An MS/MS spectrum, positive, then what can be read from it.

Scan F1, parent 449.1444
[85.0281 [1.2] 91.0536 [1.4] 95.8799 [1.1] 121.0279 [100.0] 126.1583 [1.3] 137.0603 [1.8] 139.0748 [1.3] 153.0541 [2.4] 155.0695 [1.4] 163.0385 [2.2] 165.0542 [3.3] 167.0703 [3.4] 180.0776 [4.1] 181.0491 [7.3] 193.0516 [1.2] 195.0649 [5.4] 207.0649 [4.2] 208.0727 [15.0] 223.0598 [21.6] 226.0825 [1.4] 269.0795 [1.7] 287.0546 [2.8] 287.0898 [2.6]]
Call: C22H25O10+; most likely C22H24O10 as [M+H]+. No structure assigned. (p = 0.70). It comes off at 9.4 min.
Peak formulas, by exact mass: 223.0598 C11H11O5+; 208.0727 C11H12O4+•; 207.0649 C11H11O4+; 195.0649 C10H11O4+; 181.0491 C9H9O4+; 121.0279 C7H5O2+

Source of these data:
Instrument: Orbitrap Fusion
Study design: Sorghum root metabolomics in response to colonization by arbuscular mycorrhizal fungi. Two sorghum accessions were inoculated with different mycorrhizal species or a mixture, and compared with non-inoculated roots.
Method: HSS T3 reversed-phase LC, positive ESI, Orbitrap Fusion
Run type: pooled QC
Dataset: Sorghum Root Metabolomics
